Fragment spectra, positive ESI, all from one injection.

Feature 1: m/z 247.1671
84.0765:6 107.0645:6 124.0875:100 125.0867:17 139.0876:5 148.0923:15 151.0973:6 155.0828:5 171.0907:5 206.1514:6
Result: Ion formula C12H19N6+; adduct and structure open. (p = 0.95). Eluted at 8.3 min.
Annotated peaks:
- 124.0875 C6H10N3+
- 151.0973 C7H11N4+ (loss of C5H8N2)

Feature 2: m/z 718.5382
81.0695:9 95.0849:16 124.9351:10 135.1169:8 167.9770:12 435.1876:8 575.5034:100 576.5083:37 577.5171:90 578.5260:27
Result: Fragments are those of a phosphatidylethanolamine. Mass fits PE 34:1, C39H76NO8P, as [M+H]+. Eluted at 8.9 min.
Annotated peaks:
- 81.0695 C6H9+
- 95.0849 C7H11+
- 135.1169 C10H15+
- 575.5034 C37H67O4+
- 577.5171 C37H69O4+
- 578.5260 C33H73NO4P+

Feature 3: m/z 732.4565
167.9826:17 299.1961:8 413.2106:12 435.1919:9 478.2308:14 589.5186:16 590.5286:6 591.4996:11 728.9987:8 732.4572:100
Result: Unassigned. Eluted at 8.5 min.

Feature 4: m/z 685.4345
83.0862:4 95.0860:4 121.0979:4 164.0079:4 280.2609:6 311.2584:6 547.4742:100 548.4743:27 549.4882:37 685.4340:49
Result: Not annotated. Eluted at 8.7 min.

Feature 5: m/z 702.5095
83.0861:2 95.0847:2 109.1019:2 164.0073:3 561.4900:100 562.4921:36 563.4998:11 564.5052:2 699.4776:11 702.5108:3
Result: [M+H]+ of PE 33:2, C38H72NO8P (rule-based lipid annotation). Eluted at 9.0 min.
Annotated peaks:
- 561.4900 C36H65O4+
- 702.5108 C38H73NO8P+ precursor

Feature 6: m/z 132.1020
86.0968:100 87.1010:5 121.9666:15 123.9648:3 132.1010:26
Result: C6H14NO2+; most likely C6H13NO2 as [M+H]+. No structure assigned. Class: Carboxylic acids and derivatives. (p = 0.98). Eluted at 9.7 min.
Possible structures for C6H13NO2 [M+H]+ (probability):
- Leucine, CC(C)CC(N)C(=O)O 29%
- Isoleucine, CCC(C)C(N)C(=O)O 13%
- other 58%
Annotated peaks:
- 86.0968 C5H12N+ (loss of CH2O2)
- 132.1010 C6H14NO2+ precursor

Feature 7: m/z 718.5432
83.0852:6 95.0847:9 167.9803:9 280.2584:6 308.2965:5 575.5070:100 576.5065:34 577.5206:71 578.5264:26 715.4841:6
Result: phosphatidylethanolamine; PE 34:1; C39H76NO8P; [M+H]+. Eluted at 9.0 min.
Annotated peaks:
- 83.0852 C6H11+
- 95.0847 C7H11+
- 308.2965 C20H38NO+
- 575.5070 C37H67O4+
- 577.5206 C37H69O4+

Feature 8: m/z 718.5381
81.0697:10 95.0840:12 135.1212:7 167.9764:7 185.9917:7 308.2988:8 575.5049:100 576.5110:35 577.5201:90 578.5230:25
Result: Fragments are those of a phosphatidylethanolamine. Mass fits PE 34:1, C39H76NO8P, as [M+H]+. Eluted at 8.8 min.
Annotated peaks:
- 81.0697 C6H9+
- 575.5049 C37H67O4+
- 577.5201 C37H69O4+

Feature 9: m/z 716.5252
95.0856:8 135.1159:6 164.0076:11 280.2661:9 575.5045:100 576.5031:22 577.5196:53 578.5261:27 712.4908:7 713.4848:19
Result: Lipid: PE 34:2 (C39H74NO8P, [M+H]+). Eluted at 8.4 min.
Annotated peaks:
- 95.0856 C7H11+
- 135.1159 C10H15+
- 575.5045 C37H67O4+
- 577.5196 C37H69O4+

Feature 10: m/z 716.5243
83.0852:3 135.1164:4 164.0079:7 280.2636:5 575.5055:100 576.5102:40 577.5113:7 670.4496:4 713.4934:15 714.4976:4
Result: [M+H]+ of PE 34:2, C39H74NO8P (rule-based lipid annotation). Eluted at 10.0 min.
Annotated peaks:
- 280.2636 C18H34NO+
- 575.5055 C37H67O4+

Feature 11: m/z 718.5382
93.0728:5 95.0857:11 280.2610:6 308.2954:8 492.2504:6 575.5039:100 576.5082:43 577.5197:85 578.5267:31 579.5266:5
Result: Level 3: PE 34:1 | C39H76NO8P | [M+H]+. Eluted at 8.9 min.
Annotated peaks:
- 95.0857 C7H11+
- 308.2954 C20H38NO+
- 575.5039 C37H67O4+
- 577.5197 C37H69O4+
- 578.5267 C33H73NO4P+

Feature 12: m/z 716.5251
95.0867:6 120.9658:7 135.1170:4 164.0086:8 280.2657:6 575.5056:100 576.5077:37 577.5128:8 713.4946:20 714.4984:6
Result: Lipid: PE 34:2 (C39H74NO8P, [M+H]+). Eluted at 9.9 min.
Annotated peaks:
- 135.1170 C10H15+
- 575.5056 C37H67O4+

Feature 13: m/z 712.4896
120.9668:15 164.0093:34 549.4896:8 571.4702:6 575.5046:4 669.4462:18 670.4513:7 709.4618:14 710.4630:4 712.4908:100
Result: C37H72NNaO8P+; most likely C37H72NO8P as [M+Na]+. No structure assigned. Class: Glycerophospholipids. (p = 0.95). Eluted at 9.5 min.
Annotated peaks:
- 164.0093 C2H8NNaO4P+
- 549.4896 C35H65O4+
- 571.4702 C35H64NaO4+
- 669.4462 C35H67NaO8P+ (loss of C2H5N)
- 712.4908 C37H72NNaO8P+ precursor

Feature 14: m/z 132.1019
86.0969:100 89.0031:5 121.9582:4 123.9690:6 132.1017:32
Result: C6H14NO2+; most likely C6H13NO2 as [M+H]+. No structure assigned. Class: Carboxylic acids and derivatives. (p = 0.96). Eluted at 9.2 min.
Possible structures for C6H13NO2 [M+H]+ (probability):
- Isoleucine, CCC(C)C(N)C(=O)O 30%
- Leucine, CC(C)CC(N)C(=O)O 4%
- other 66%
Annotated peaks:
- 86.0969 C5H12N+ (loss of CH2O2)
- 132.1017 C6H14NO2+ precursor

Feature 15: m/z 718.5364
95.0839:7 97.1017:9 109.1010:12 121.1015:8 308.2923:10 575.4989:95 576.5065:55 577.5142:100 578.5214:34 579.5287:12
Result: Lipid: PE 34:1 (C39H76NO8P, [M+H]+). Eluted at 8.2 min.
Annotated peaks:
- 97.1017 C7H13+
- 109.1010 C8H13+
- 121.1015 C9H13+

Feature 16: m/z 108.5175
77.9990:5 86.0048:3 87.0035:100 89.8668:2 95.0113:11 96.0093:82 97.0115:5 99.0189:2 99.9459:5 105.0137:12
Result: No confident match or formula. Eluted at 10.1 min.

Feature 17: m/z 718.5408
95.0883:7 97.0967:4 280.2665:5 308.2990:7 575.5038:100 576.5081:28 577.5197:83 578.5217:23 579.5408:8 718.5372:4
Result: [M+H]+ of PE 34:1, C39H76NO8P (rule-based lipid annotation). Only the total of carbons and double bonds is known. Eluted at 8.4 min.
Annotated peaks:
- 575.5038 C37H67O4+
- 577.5197 C37H69O4+
- 718.5372 C39H77NO8P+ precursor

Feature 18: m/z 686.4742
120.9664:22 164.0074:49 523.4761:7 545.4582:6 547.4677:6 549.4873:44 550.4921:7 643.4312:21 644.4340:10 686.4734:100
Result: C35H70NNaO8P+; most likely C35H70NO8P as [M+Na]+. No structure assigned. (p = 0.97). Eluted at 9.2 min.
Annotated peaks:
- 164.0074 C2H8NNaO4P+
- 547.4677 C33H64NaO4+
- 549.4873 C33H66NaO4+
- 643.4312 C33H65NaO8P+ (loss of C2H5N)
- 686.4734 C35H70NNaO8P+ precursor

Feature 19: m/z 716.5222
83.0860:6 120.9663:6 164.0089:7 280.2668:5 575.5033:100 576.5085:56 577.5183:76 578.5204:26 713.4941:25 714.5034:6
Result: Level 3: PE 34:2 | C39H74NO8P | [M+H]+. Sum composition; the individual chains are not resolved. Eluted at 8.5 min.
Annotated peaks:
- 83.0860 C6H11+
- 575.5033 C37H67O4+
- 576.5085 C33H71NO4P+
- 577.5183 C37H69O4+

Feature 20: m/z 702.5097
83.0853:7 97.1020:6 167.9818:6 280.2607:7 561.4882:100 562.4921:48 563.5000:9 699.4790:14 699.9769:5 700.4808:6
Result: Lipid: PE 33:2 (C38H72NO8P, [M+H]+). Eluted at 9.3 min.
Annotated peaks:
- 83.0853 C6H11+
- 97.1020 C7H13+
- 561.4882 C36H65O4+

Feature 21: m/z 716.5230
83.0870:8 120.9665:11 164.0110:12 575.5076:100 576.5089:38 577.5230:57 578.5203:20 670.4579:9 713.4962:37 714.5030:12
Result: [M+H]+ of PE 34:2, C39H74NO8P (rule-based lipid annotation). Eluted at 9.0 min.
Annotated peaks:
- 164.0110 C4H7NO4P+
- 575.5076 C37H67O4+
- 577.5230 C37H69O4+

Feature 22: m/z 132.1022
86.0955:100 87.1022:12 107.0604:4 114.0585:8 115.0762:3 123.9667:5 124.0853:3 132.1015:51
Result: C6H14NO2+; most likely C6H13NO2 as [M+H]+. No structure assigned. Class: Carboxylic acids and derivatives. (p = 0.99). Eluted at 8.7 min.
Possible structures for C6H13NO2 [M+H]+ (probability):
- Leucine, CC(C)CC(N)C(=O)O 34%
- other 66%
Annotated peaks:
- 86.0955 C5H12N+ (loss of CH2O2)
- 132.1015 C6H14NO2+ precursor

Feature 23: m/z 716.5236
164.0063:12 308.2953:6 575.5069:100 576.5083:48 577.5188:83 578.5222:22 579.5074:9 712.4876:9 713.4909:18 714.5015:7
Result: Lipid: PE 34:2 (C39H74NO8P, [M+H]+). Only the total of carbons and double bonds is known. Eluted at 8.5 min.
Annotated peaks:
- 308.2953 C20H38NO+
- 575.5069 C37H67O4+
- 577.5188 C37H69O4+

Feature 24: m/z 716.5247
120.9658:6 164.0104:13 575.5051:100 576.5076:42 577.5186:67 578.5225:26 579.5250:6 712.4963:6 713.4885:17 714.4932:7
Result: Fragments are those of a phosphatidylethanolamine. Mass fits PE 34:2, C39H74NO8P, as [M+H]+. Eluted at 8.5 min.
Annotated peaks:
- 164.0104 C4H7NO4P+
- 575.5051 C37H67O4+
- 577.5186 C37H69O4+

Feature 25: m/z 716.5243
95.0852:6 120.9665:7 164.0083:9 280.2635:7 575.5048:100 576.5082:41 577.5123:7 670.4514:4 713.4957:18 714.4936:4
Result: Level 3: PE 34:2 | C39H74NO8P | [M+H]+. Eluted at 9.9 min.
Annotated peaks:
- 95.0852 C7H11+
- 280.2635 C18H34NO+
- 575.5048 C37H67O4+

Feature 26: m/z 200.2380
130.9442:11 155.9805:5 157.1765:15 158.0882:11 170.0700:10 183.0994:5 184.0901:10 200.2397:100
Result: Unknown. Eluted at 8.3 min.

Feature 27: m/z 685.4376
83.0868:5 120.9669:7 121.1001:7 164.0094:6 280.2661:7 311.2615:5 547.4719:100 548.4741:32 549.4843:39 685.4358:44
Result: No annotation. Eluted at 8.7 min.

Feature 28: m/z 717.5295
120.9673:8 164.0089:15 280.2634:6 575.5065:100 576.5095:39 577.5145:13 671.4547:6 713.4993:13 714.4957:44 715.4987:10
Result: Unassigned. Eluted at 9.7 min.

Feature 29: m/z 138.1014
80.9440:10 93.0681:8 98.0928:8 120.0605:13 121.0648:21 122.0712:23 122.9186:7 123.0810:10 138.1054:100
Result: Unknown. Eluted at 8.4 min.

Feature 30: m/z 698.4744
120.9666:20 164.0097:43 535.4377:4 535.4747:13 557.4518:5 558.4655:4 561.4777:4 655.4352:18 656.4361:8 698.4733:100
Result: Lipid PE 31:1 (C36H70NO8P, [M+Na]+); chains and positions are not fixed. (p = 0.91). Eluted at 8.7 min.
Annotated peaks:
- 535.4747 C34H63O4+
- 557.4518 C34H62NaO4+
- 655.4352 C34H65NaO8P+ (loss of C2H5N)
- 698.4733 C36H70NNaO8P+ precursor

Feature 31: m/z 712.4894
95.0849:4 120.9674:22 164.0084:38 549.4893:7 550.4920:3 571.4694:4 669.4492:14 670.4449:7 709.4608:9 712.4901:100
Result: C37H72NNaO8P+; most likely C37H72NO8P as [M+Na]+. No structure assigned. (p = 0.95). Eluted at 9.5 min.
Annotated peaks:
- 95.0849 C7H11+
- 164.0084 C2H8NNaO4P+
- 571.4694 C35H64NaO4+
- 669.4492 C35H67NaO8P+ (loss of C2H5N)
- 670.4449 C34H66NNaO8P+ (loss of C3H6)
- 712.4901 C37H72NNaO8P+ precursor

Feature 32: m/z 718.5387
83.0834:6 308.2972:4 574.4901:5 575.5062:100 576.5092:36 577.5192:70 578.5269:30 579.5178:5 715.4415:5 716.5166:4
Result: Level 3: PE 34:1 | C39H76NO8P | [M+H]+. Eluted at 8.8 min.
Annotated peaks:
- 575.5062 C37H67O4+
- 577.5192 C37H69O4+
- 578.5269 C33H73NO4P+

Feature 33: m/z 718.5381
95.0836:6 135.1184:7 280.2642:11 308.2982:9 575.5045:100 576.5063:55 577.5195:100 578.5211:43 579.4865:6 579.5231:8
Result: Fragments are those of a phosphatidylethanolamine. Mass fits PE 34:1, C39H76NO8P, as [M+H]+. Eluted at 8.6 min.
Annotated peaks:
- 280.2642 C18H34NO+
- 575.5045 C37H67O4+
- 577.5195 C37H69O4+

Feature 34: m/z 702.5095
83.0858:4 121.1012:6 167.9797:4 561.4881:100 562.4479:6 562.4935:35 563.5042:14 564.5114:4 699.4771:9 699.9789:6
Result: Fragments are those of a phosphatidylethanolamine. Mass fits PE 33:2, C38H72NO8P, as [M+H]+. Only the total of carbons and double bonds is known. Eluted at 9.3 min.
Annotated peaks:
- 121.1012 C9H13+
- 561.4881 C36H65O4+
- 562.4479 C34H60NO5+
- 563.5042 C36H67O4+

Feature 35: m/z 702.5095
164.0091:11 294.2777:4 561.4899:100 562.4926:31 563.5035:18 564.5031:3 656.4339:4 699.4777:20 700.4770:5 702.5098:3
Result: [M+H]+ of PE 33:2, C38H72NO8P (rule-based lipid annotation). Eluted at 9.0 min.
Annotated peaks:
- 294.2777 C19H36NO+
- 561.4899 C36H65O4+
- 563.5035 C36H67O4+
- 702.5098 C38H73NO8P+ precursor

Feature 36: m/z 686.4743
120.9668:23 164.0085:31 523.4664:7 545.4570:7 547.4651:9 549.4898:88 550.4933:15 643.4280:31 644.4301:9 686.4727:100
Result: C35H70NNaO8P+; most likely C35H70NO8P as [M+Na]+. No structure assigned. Class: Glycerophospholipids. (p = 0.96). Eluted at 9.2 min.
Annotated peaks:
- 164.0085 C2H8NNaO4P+
- 643.4280 C33H65NaO8P+ (loss of C2H5N)
- 686.4727 C35H70NNaO8P+ precursor

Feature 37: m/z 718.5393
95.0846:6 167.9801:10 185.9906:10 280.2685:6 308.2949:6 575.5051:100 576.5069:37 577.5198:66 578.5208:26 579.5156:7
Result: Level 3: PE 34:1 | C39H76NO8P | [M+H]+. Sum composition; the individual chains are not resolved. Eluted at 8.9 min.
Annotated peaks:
- 95.0846 C7H11+
- 308.2949 C20H38NO+
- 575.5051 C37H67O4+
- 577.5198 C37H69O4+

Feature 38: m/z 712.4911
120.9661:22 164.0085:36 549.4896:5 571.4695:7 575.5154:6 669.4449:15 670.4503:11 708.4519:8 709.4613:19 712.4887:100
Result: C37H72NNaO8P+; most likely C37H72NO8P as [M+Na]+. No structure assigned. Class: Glycerophospholipids. (p = 0.93). Eluted at 9.4 min.
Annotated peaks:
- 164.0085 C2H8NNaO4P+
- 549.4896 C35H65O4+
- 571.4695 C35H64NaO4+
- 575.5154 C34H72O4P+
- 669.4449 C35H67NaO8P+ (loss of C2H5N)
- 712.4887 C37H72NNaO8P+ precursor

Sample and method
Organism: Escherichia coli
Mass spectrometer: maXis 4G
Study design: Bacterial isolates cultured from American Gut bloom samples on a plate were analysed by direct injection of untreated culture supernatant. The design is a survey of isolates with solvent and plate blanks, without a treatment comparison.
Preparation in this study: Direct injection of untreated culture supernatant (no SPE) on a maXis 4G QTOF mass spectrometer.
Setting: American Gut bloom isolates
Extract: untreated, no SPE
Method: direct injection, maXis 4G
Material: culture supernatant
Study: AMG Bloom Attack untreated supernatant
Tags: bloom, bacteria, cultures
